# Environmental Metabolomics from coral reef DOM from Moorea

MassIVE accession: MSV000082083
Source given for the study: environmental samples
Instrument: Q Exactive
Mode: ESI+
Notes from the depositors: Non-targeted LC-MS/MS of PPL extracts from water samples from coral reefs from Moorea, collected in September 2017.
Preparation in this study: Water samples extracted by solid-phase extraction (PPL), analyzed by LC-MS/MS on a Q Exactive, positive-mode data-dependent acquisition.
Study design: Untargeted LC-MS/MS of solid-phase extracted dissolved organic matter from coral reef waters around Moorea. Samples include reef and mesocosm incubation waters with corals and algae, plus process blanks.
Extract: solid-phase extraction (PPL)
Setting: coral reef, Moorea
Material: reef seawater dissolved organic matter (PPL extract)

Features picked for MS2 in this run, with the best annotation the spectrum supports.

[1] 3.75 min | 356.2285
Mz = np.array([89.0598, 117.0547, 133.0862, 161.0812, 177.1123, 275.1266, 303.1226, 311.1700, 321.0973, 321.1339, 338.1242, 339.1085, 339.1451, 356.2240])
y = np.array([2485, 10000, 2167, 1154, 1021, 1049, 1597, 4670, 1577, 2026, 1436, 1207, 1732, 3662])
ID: C15H34NO8+; most likely C15H30O8 as [M+NH4]+. No structure assigned.
Assigned peaks: 89.0598 C4H9O2+; 117.0547 C5H9O3+; 133.0862 C6H13O3+; 161.0812 C7H13O4+ (C8H21NO4 lost); 177.1123 C8H17O4+ (C7H17NO4 lost); 311.1700 C13H27O8+ (C2H7N lost); 356.2240 precursor

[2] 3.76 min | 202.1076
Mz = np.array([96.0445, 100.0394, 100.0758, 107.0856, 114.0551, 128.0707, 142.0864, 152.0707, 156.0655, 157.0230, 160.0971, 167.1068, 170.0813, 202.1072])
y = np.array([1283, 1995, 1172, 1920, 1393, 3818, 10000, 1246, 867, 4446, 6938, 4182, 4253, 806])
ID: The ion is C9H16NO4+.
Assigned peaks: 96.0445 C5H6NO+ (C4H10O3 lost); 100.0394 C4H6NO2+ (C5H10O2 lost); 100.0758 C5H10NO+ (C4H6O3 lost); 107.0856 C8H11+ (CH5NO4 lost); 114.0551 C5H8NO2+ (C4H8O2 lost); 128.0707 C6H10NO2+ (C3H6O2 lost); 142.0864 C7H12NO2+ (C2H4O2 lost); 152.0707 C8H10NO2+ (CH6O2 lost); 156.0655 C7H10NO3+ (C2H6O lost); 160.0971 C7H14NO3+ (C2H2O lost); 170.0813 C8H12NO3+ (CH4O lost); 202.1072 precursor

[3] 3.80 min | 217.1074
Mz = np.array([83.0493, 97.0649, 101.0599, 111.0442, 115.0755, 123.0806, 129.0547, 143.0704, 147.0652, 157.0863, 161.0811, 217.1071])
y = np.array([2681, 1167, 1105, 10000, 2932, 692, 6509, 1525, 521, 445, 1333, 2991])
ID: The ion is C10H17O5+.
Assigned peaks: 83.0493 C5H7O+ (C5H10O4 lost); 97.0649 C6H9O+ (C4H8O4 lost); 101.0599 C5H9O2+ (C5H8O3 lost); 111.0442 C6H7O2+ (C4H10O3 lost); 115.0755 C6H11O2+ (C4H6O3 lost); 123.0806 C8H11O+ (C2H6O4 lost); 129.0547 C6H9O3+ (C4H8O2 lost); 143.0704 C7H11O3+ (C3H6O2 lost); 147.0652 C6H11O4+ (C4H6O lost); 157.0863 C8H13O3+ (C2H4O2 lost); 161.0811 C7H13O4+ (C3H4O lost); 217.1071 precursor

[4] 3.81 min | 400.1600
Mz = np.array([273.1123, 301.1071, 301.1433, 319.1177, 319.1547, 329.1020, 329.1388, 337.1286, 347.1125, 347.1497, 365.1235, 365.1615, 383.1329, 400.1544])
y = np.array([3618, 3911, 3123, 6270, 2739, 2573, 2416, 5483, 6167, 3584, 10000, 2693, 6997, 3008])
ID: C18H26NO9+; most likely C18H22O9 as [M+NH4]+. No structure assigned.
Assigned peaks: 273.1123 C16H17O4+ (C2H9NO5 lost); 301.1071 C17H17O5+ (CH9NO4 lost); 319.1177 C17H19O6+ (CH7NO3 lost); 329.1020 C18H17O6+ (H9NO3 lost); 337.1286 C17H21O7+ (CH5NO2 lost); 347.1125 C18H19O7+ (2 H2O + NH3 lost); 365.1235 C18H21O8+ (H2O + NH3 lost); 383.1329 C18H23O9+ (NH3 lost)

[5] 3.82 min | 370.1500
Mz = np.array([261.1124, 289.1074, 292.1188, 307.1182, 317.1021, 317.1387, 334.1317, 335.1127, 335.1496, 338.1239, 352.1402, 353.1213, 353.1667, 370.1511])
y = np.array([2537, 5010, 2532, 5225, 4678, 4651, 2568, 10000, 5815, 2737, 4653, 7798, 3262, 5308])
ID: The ion is C17H24NO8+.
Assigned peaks: 261.1124 C15H17O4+ (C2H7NO4 lost); 289.1074 C16H17O5+ (CH7NO3 lost); 292.1188 C15H18NO5+ (C2H6O3 lost); 307.1182 C16H19O6+ (CH5NO2 lost); 317.1021 C17H17O6+ (2 H2O + NH3 lost); 335.1127 C17H19O7+ (H2O + NH3 lost); 338.1239 C16H20NO7+ (CH4O lost); 352.1402 C17H22NO7+ (H2O lost); 370.1511 precursor

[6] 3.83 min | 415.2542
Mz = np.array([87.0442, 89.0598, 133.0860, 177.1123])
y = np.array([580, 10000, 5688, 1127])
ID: Tentative: Nonaethylene glycol (C18H38O10, [M+H]+), OCCOCCOCCOCCOCCOCCOCCOCCOCCO, or a close isomer. Belongs to Organic oxygen compounds / Organooxygen compounds.
Assigned peaks: 87.0442 C4H7O2+; 89.0598 C4H9O2+; 133.0860 C6H13O3+; 177.1123 C8H17O4+

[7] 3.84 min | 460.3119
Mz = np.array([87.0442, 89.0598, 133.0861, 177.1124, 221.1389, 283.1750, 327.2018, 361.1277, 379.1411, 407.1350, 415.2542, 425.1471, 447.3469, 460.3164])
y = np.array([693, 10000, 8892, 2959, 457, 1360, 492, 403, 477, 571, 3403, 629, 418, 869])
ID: C20H46NO10+; most likely C20H42O10 as [M+NH4]+. No structure assigned.
Assigned peaks: 87.0442 C4H7O2+; 89.0598 C4H9O2+; 133.0861 C6H13O3+; 177.1124 C8H17O4+; 221.1389 C10H21O5+; 283.1750 C12H27O7+ (C8H19NO3 lost); 327.2018 C14H31O8+ (C6H15NO2 lost); 415.2542 C18H39O10+ (C2H7N lost); 460.3164 precursor

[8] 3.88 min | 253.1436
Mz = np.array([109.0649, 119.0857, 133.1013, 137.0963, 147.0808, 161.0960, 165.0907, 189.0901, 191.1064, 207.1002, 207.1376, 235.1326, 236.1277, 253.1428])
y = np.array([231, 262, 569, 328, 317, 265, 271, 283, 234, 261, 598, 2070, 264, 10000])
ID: C14H21O4+; most likely C14H20O4 as [M+H]+. No structure assigned.
Assigned peaks: 109.0649 C7H9O+ (C7H12O3 lost); 119.0857 C9H11+ (C5H10O4 lost); 133.1013 C10H13+ (C4H8O4 lost); 137.0963 C9H13O+ (C5H8O3 lost); 147.0808 C10H11O+ (C4H10O3 lost); 161.0960 C11H13O+ (C3H8O3 lost); 165.0907 C10H13O2+ (C4H8O2 lost); 191.1064 C12H15O2+ (C2H6O2 lost); 207.1376 C13H19O2+ (CH2O2 lost); 235.1326 C14H19O3+ (H2O lost); 253.1428 precursor
Ranked candidates for C14H20O4 [M+H]+: CC1=COC2OC3(C)CCC4CCCC1C42OO3: 0.08; Talaperoxide d, CC1(C)CCC(=O)C2(C)OOC3CC12CCC3=O: 0.03; none of these: 0.89

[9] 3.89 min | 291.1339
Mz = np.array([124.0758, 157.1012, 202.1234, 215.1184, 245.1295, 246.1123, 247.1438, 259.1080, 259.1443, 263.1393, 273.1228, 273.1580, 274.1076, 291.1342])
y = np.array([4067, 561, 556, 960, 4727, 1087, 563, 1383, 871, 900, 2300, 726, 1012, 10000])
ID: The ion is C15H19N2O4+.
Assigned peaks: 124.0758 C7H10NO+ (C8H9NO3 lost); 157.1012 C12H13+ (C3H6N2O4 lost); 202.1234 C13H16NO+ (C2H3NO3 lost); 215.1184 C13H15N2O+ (C2H4O3 lost); 245.1295 C14H17N2O2+ (CH2O2 lost); 246.1123 C14H16NO3+ (CH3NO lost); 247.1438 C14H19N2O2+ (CO2 lost); 259.1080 C14H15N2O3+ (CH4O lost); 263.1393 C14H19N2O3+ (CO lost); 273.1228 C15H17N2O3+ (H2O lost); 274.1076 C15H16NO4+ (NH3 lost); 291.1342 precursor

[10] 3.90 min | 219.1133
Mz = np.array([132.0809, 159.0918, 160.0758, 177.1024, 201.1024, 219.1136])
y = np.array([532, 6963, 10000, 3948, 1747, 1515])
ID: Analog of C5:0 Serotonin (CCCCC(=O)NCCc1c[nH]c2ccc(O)cc12); mass difference -42.0470, -C3H6. Likely C12H14N2O2, observed as [M+H]+.
Assigned peaks: 132.0809 C9H10N+ (C3H5NO2 lost); 159.0918 C10H11N2+ (C2H4O2 lost); 160.0758 C10H10NO+ (C2H5NO lost); 177.1024 C10H13N2O+ (C2H2O lost); 201.1024 C12H13N2O+ (H2O lost); 219.1136 precursor

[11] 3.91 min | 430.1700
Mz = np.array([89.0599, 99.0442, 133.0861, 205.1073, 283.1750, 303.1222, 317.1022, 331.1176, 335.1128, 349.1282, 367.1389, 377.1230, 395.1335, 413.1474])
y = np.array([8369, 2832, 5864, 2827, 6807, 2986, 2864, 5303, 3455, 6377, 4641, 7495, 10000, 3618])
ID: C19H28NO10+; most likely C19H24O10 as [M+NH4]+. No structure assigned.
Assigned peaks: 89.0599 C4H9O2+; 99.0442 C5H7O2+; 133.0861 C6H13O3+; 205.1073 C9H17O5+; 303.1222 C17H19O5+ (C2H9NO5 lost); 317.1022 C17H17O6+ (C2H11NO4 lost); 331.1176 C18H19O6+ (CH9NO4 lost); 335.1128 C17H19O7+ (C2H9NO3 lost); 349.1282 C18H21O7+ (CH7NO3 lost); 367.1389 C18H23O8+ (CH5NO2 lost); 377.1230 C19H21O8+ (2 H2O + NH3 lost); 395.1335 C19H23O9+ (H2O + NH3 lost)

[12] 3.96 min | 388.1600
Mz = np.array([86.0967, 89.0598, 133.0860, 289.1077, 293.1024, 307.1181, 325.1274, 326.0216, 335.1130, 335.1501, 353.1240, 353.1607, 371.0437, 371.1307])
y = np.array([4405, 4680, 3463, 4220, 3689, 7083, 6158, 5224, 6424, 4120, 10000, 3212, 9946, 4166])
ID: The ion is C17H26NO9+. Likely class: Prenol lipids.
Assigned peaks: 89.0598 C4H9O2+; 133.0860 C6H13O3+; 289.1077 C16H17O5+ (CH9NO4 lost); 293.1024 C15H17O6+ (C2H9NO3 lost); 307.1181 C16H19O6+ (CH7NO3 lost); 325.1274 C16H21O7+ (CH5NO2 lost); 335.1130 C17H19O7+ (2 H2O + NH3 lost); 353.1240 C17H21O8+ (H2O + NH3 lost)

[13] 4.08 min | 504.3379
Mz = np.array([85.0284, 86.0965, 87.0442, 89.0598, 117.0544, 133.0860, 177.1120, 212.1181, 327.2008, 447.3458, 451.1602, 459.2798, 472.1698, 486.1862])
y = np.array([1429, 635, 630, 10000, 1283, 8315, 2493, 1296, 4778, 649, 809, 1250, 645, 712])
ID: C22H50NO11+; most likely C22H46O11 as [M+NH4]+. No structure assigned.
Assigned peaks: 85.0284 C4H5O2+; 87.0442 C4H7O2+; 89.0598 C4H9O2+; 117.0544 C5H9O3+; 133.0860 C6H13O3+; 177.1120 C8H17O4+; 327.2008 C14H31O8+ (C8H19NO3 lost); 459.2798 C20H43O11+ (C2H7N lost)

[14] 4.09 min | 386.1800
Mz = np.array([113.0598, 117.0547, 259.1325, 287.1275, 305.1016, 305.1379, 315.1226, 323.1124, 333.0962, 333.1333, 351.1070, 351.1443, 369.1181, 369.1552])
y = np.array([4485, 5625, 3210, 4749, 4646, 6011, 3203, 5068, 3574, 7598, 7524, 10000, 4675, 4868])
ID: C18H28NO8+; most likely C18H24O8 as [M+NH4]+. No structure assigned.
Assigned peaks: 113.0598 C6H9O2+; 117.0547 C5H9O3+; 259.1325 C16H19O3+ (C2H9NO5 lost); 287.1275 C17H19O4+ (CH9NO4 lost); 305.1016 C16H17O6+ (C2H11NO2 lost); 305.1379 C17H21O5+ (CH7NO3 lost); 315.1226 C18H19O5+ (H9NO3 lost); 323.1124 C16H19O7+ (C2H9NO lost); 333.1333 C18H21O6+ (2 H2O + NH3 lost); 351.1443 C18H23O7+ (H2O + NH3 lost); 369.1552 C18H25O8+ (NH3 lost)

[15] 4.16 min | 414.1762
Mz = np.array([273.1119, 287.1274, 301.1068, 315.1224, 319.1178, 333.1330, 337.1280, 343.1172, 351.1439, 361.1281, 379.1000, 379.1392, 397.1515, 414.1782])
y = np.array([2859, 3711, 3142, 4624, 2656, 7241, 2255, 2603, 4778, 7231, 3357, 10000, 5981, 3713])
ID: C19H28NO9+; most likely C19H24O9 as [M+NH4]+. No structure assigned.
Assigned peaks: 273.1119 C16H17O4+ (C3H11NO5 lost); 287.1274 C17H19O4+ (C2H9NO5 lost); 301.1068 C17H17O5+ (C2H11NO4 lost); 315.1224 C18H19O5+ (CH9NO4 lost); 319.1178 C17H19O6+ (C2H9NO3 lost); 333.1330 C18H21O6+ (CH7NO3 lost); 337.1280 C17H21O7+ (C2H7NO2 lost); 343.1172 C19H19O6+ (H9NO3 lost); 351.1439 C18H23O7+ (CH5NO2 lost); 361.1281 C19H21O7+ (2 H2O + NH3 lost); 379.1392 C19H23O8+ (H2O + NH3 lost); 414.1782 precursor

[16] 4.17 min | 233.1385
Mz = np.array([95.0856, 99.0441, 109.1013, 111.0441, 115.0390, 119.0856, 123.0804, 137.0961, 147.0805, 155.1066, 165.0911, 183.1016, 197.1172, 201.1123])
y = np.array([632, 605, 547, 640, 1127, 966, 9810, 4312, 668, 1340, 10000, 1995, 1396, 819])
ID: C11H21O5+; most likely C11H20O5 as [M+H]+. No structure assigned.
Assigned peaks: 95.0856 C7H11+ (C4H10O5 lost); 99.0441 C5H7O2+ (C6H14O3 lost); 109.1013 C8H13+ (C3H8O5 lost); 111.0441 C6H7O2+ (C5H14O3 lost); 115.0390 C5H7O3+ (C6H14O2 lost); 119.0856 C9H11+ (C2H10O5 lost); 123.0804 C8H11O+ (C3H10O4 lost); 137.0961 C9H13O+ (C2H8O4 lost); 147.0805 C10H11O+ (CH10O4 lost); 155.1066 C9H15O2+ (C2H6O3 lost); 165.0911 C10H13O2+ (CH8O3 lost); 183.1016 C10H15O3+ (CH6O2 lost); 197.1172 C11H17O3+ (2 H2O lost); 201.1123 C10H17O4+ (CH4O lost)

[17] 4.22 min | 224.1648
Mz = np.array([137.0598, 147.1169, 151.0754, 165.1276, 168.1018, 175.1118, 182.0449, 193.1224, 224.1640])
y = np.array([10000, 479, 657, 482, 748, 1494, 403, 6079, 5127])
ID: Tentative composition C13H22NO2+.
Assigned peaks: 137.0598 C8H9O2+ (C5H13N lost); 147.1169 C11H15+ (C2H7NO2 lost); 151.0754 C9H11O2+ (C4H11N lost); 165.1276 C11H17O+ (C2H5NO lost); 168.1018 C9H14NO2+ (C4H8 lost); 175.1118 C12H15O+ (CH7NO lost); 193.1224 C12H17O2+ (CH5N lost); 224.1640 precursor

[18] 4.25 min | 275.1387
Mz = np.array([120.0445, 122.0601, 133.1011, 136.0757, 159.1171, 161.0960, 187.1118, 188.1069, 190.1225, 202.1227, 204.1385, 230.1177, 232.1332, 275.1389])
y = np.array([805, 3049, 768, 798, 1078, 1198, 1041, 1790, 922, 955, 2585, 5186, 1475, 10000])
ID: The ion is C15H19N2O3+.
Assigned peaks: 120.0445 C7H6NO+ (C8H13NO2 lost); 122.0601 C7H8NO+ (C8H11NO2 lost); 133.1011 C10H13+ (C5H6N2O3 lost); 136.0757 C8H10NO+ (C7H9NO2 lost); 159.1171 C12H15+ (C3H4N2O3 lost); 161.0960 C11H13O+ (C4H6N2O2 lost); 187.1118 C13H15O+ (C2H4N2O2 lost); 188.1069 C12H14NO+ (C3H5NO2 lost); 190.1225 C12H16NO+ (C3H3NO2 lost); 202.1227 C13H16NO+ (C2H3NO2 lost); 204.1385 C13H18NO+ (C2HNO2 lost); 230.1177 C14H16NO2+ (CH3NO lost); 232.1332 C14H18NO2+ (HNCO lost); 275.1389 precursor

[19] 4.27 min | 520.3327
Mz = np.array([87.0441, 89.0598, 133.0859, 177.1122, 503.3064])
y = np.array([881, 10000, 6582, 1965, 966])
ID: Level 2: undecaethylene glycol | C22H46O12 | [M+NH4]+ | OCCOCCOCCOCCOCCOCCOCCOCCOCCOCCOCCO No standard was run, so an isomer is possible.
Assigned peaks: 87.0441 C4H7O2+; 89.0598 C4H9O2+; 133.0859 C6H13O3+; 177.1122 C8H17O4+; 503.3064 C22H47O12+ (NH3 lost)

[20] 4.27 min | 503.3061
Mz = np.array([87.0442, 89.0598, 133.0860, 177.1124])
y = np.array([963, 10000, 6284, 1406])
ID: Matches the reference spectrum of undecaethylene glycol. Formula C22H46O12, ion [M+H]+, structure OCCOCCOCCOCCOCCOCCOCCOCCOCCOCCOCCO. Stereochemistry is not determined. Belongs to Organic oxygen compounds > Organooxygen compounds.
Assigned peaks: 87.0442 C4H7O2+; 89.0598 C4H9O2+; 133.0860 C6H13O3+; 177.1124 C8H17O4+

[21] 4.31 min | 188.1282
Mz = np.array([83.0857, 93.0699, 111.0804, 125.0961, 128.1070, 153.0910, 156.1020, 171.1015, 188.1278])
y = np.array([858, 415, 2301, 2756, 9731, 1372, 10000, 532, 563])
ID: The ion is C9H18NO3+.
Assigned peaks: 83.0857 C6H11+ (C3H7NO3 lost); 93.0699 C7H9+ (C2H9NO3 lost); 111.0804 C7H11O+ (C2H7NO2 lost); 125.0961 C8H13O+ (CH5NO2 lost); 128.1070 C7H14NO+ (C2H4O2 lost); 153.0910 C9H13O2+ (H2O + NH3 lost); 156.1020 C8H14NO2+ (CH4O lost); 171.1015 C9H15O3+ (NH3 lost); 188.1278 precursor

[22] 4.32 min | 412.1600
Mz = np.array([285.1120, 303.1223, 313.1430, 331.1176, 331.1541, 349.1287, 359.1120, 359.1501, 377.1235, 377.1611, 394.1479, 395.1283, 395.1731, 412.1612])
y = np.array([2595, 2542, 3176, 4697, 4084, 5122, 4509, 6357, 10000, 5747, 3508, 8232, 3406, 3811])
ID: The ion is C19H26NO9+.
Assigned peaks: 285.1120 C17H17O4+ (C2H9NO5 lost); 303.1223 C17H19O5+ (C2H7NO4 lost); 331.1176 C18H19O6+ (CH7NO3 lost); 349.1287 C18H21O7+ (CH5NO2 lost); 359.1120 C19H19O7+ (2 H2O + NH3 lost); 377.1235 C19H21O8+ (H2O + NH3 lost); 412.1612 precursor

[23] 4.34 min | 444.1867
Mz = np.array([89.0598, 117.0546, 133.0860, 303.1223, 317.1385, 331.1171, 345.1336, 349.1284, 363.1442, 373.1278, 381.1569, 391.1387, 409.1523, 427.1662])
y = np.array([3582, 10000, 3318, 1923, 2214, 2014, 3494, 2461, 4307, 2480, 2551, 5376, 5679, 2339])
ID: C20H30NO10+; most likely C20H26O10 as [M+NH4]+. No structure assigned.
Assigned peaks: 89.0598 C4H9O2+; 117.0546 C5H9O3+; 133.0860 C6H13O3+; 303.1223 C17H19O5+ (C3H11NO5 lost); 317.1385 C18H21O5+ (C2H9NO5 lost); 331.1171 C18H19O6+ (C2H11NO4 lost); 345.1336 C19H21O6+ (CH9NO4 lost); 349.1284 C18H21O7+ (C2H9NO3 lost); 363.1442 C19H23O7+ (CH7NO3 lost); 373.1278 C20H21O7+ (H9NO3 lost); 391.1387 C20H23O8+ (2 H2O + NH3 lost)

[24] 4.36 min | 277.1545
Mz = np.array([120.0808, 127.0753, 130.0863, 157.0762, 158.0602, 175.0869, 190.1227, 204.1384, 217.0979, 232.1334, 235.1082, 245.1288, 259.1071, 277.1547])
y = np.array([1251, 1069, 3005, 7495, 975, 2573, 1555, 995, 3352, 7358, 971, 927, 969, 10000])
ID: Tentative composition C15H21N2O3+.
Assigned peaks: 120.0808 C8H10N+ (C7H11NO3 lost); 127.0753 C7H11O2+ (C8H10N2O lost); 130.0863 C6H12NO2+ (C9H9NO lost); 157.0762 C10H9N2+ (C5H12O3 lost); 158.0602 C10H8NO+ (C5H13NO2 lost); 175.0869 C10H11N2O+ (C5H10O2 lost); 190.1227 C12H16NO+ (C3H5NO2 lost); 204.1384 C13H18NO+ (C2H3NO2 lost); 217.0979 C12H13N2O2+ (C3H8O lost); 232.1334 C14H18NO2+ (CH3NO lost); 235.1082 C12H15N2O3+ (C3H6 lost); 245.1288 C14H17N2O2+ (CH4O lost); 277.1547 precursor

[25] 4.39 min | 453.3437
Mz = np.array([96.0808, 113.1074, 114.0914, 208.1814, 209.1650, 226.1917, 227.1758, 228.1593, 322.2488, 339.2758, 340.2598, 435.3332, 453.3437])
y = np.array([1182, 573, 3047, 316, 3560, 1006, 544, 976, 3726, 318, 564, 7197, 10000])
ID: The ion is C24H45N4O4+. Likely class: Lactams.
Assigned peaks: 96.0808 C6H10N+; 113.1074 C6H13N2+; 114.0914 C6H12NO+; 208.1814 C12H22N3+; 209.1650 C12H21N2O+; 226.1917 C12H24N3O+; 227.1758 C12H23N2O2+; 228.1593 C12H22NO3+; 322.2488 C18H32N3O2+ (C6H13NO2 lost); 339.2758 C18H35N4O2+ (C6H10O2 lost); 340.2598 C18H34N3O3+ (C6H11NO lost); 435.3332 C24H43N4O3+ (H2O lost); 453.3437 precursor

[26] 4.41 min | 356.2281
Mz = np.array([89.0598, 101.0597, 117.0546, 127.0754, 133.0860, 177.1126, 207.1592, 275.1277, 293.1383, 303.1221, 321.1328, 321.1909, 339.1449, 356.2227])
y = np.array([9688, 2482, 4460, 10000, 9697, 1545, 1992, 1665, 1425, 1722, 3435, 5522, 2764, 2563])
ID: C15H34NO8+; most likely C15H30O8 as [M+NH4]+. No structure assigned.
Assigned peaks: 89.0598 C4H9O2+; 101.0597 C5H9O2+; 117.0546 C5H9O3+; 127.0754 C7H11O2+; 133.0860 C6H13O3+; 177.1126 C8H17O4+ (C7H17NO4 lost); 207.1592 C10H23O4+ (C5H11NO4 lost); 321.1909 C15H29O7+ (H2O + NH3 lost)

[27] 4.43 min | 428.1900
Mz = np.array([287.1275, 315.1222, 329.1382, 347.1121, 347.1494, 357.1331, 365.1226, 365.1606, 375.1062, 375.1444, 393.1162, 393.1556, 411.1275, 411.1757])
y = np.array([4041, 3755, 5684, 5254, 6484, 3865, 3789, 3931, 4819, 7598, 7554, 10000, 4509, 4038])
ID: C20H30NO9+; most likely C20H26O9 as [M+NH4]+. No structure assigned.
Assigned peaks: 287.1275 C17H19O4+ (C3H11NO5 lost); 315.1222 C18H19O5+ (C2H11NO4 lost); 329.1382 C19H21O5+ (CH9NO4 lost); 347.1121 C18H19O7+ (C2H11NO2 lost); 347.1494 C19H23O6+ (CH7NO3 lost); 357.1331 C20H21O6+ (H9NO3 lost); 365.1226 C18H21O8+ (C2H9NO lost); 365.1606 C19H25O7+ (CH5NO2 lost); 375.1444 C20H23O7+ (2 H2O + NH3 lost); 393.1556 C20H25O8+ (H2O + NH3 lost)

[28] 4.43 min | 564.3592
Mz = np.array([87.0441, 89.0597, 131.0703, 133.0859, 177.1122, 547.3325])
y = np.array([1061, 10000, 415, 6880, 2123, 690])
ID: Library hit: dodecaethylene glycol; C24H50O13; [M+NH4]+; OCCOCCOCCOCCOCCOCCOCCOCCOCCOCCOCCOCCO. Regioisomers cannot be ruled out by MS2. Compound class: Organic oxygen compounds / Organooxygen compounds.
Assigned peaks: 87.0441 C4H7O2+; 89.0597 C4H9O2+; 131.0703 C6H11O3+; 133.0859 C6H13O3+; 177.1122 C8H17O4+; 547.3325 C24H51O13+ (NH3 lost)

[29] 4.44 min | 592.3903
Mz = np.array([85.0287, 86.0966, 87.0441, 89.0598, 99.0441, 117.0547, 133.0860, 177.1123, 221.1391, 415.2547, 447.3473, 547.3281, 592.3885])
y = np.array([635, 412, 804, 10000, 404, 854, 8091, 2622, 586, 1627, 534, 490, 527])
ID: C26H58NO13+; most likely C26H54O13 as [M+NH4]+. No structure assigned. Likely class: Organooxygen compounds.
Assigned peaks: 85.0287 C4H5O2+; 87.0441 C4H7O2+; 89.0598 C4H9O2+; 99.0441 C5H7O2+; 117.0547 C5H9O3+; 133.0860 C6H13O3+; 177.1123 C8H17O4+; 221.1391 C10H21O5+; 415.2547 C18H39O10+ (C8H19NO3 lost); 592.3885 precursor
Ranked candidates for C26H54O13 [M+NH4]+: CCOCCOCCOCCOCCOCCOCCOCCOCCOCCOCCOCCOCCO: 0.27; none of these: 0.73

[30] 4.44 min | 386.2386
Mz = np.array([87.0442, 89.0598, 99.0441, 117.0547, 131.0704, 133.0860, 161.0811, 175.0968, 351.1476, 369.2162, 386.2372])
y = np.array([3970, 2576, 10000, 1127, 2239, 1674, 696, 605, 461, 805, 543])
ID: C16H36NO9+; most likely C16H32O9 as [M+NH4]+. No structure assigned.
Assigned peaks: 87.0442 C4H7O2+; 89.0598 C4H9O2+; 99.0441 C5H7O2+; 117.0547 C5H9O3+; 131.0704 C6H11O3+; 133.0860 C6H13O3+; 161.0811 C7H13O4+; 175.0968 C8H15O4+; 386.2372 precursor
Ranked candidates for C16H32O9 [M+NH4]+: COC(=O)CCOCCOCCOCCOCCOCCOCCO: 0.27; none of these: 0.73

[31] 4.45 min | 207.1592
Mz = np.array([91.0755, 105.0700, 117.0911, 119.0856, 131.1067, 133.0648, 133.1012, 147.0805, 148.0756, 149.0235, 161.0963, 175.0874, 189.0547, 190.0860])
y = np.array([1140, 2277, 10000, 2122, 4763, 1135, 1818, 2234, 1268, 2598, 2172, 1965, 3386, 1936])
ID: C10H23O4+; most likely C10H22O4 as [M+H]+. No structure assigned. Likely class: Organooxygen compounds.
Assigned peaks: 91.0755 C4H11O2+ (C6H12O2 lost); 105.0700 C8H9+ (C2H14O4 lost); 117.0911 C6H13O2+ (C4H10O2 lost); 119.0856 C9H11+ (CH12O4 lost); 131.1067 C7H15O2+ (C3H8O2 lost)

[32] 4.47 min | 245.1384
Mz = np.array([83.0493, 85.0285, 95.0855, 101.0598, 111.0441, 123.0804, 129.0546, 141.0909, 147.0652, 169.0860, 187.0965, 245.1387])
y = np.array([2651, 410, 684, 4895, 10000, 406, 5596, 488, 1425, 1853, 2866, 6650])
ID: The ion is C12H21O5+.
Assigned peaks: 83.0493 C5H7O+ (C7H14O4 lost); 85.0285 C4H5O2+ (C8H16O3 lost); 95.0855 C7H11+ (C5H10O5 lost); 101.0598 C5H9O2+ (C7H12O3 lost); 111.0441 C6H7O2+ (C6H14O3 lost); 123.0804 C8H11O+ (C4H10O4 lost); 129.0546 C6H9O3+ (C6H12O2 lost); 141.0909 C8H13O2+ (C4H8O3 lost); 147.0652 C6H11O4+ (C6H10O lost); 169.0860 C9H13O3+ (C3H8O2 lost); 187.0965 C9H15O4+ (C3H6O lost); 245.1387 precursor

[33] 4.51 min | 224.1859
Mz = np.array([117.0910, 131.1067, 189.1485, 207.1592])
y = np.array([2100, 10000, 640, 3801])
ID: C10H26NO4+; most likely C10H22O4 as [M+NH4]+. No structure assigned. Likely class: Organooxygen compounds.
Assigned peaks: 117.0910 C6H13O2+ (C4H13NO2 lost); 131.1067 C7H15O2+ (C3H11NO2 lost); 189.1485 C10H21O3+ (H2O + NH3 lost); 207.1592 C10H23O4+ (NH3 lost)
Ranked candidates for C10H22O4 [M+NH4]+: COCC(C)OCC(C)OCC(C)O: 0.08; 3-[3-(3-methoxypropoxy)propoxy]propan-1-ol, COCCCOCCCOCCCO: 0.07; 1-[1-(2-methoxypropoxy)propan-2-yloxy]propan-2-ol, COC(C)COCC(C)OCC(C)O: 0.07; 1-[2-(2-methoxypropoxy)propoxy]propan-2-ol, COC(C)COC(C)COCC(C)O: 0.03; none of these: 0.75
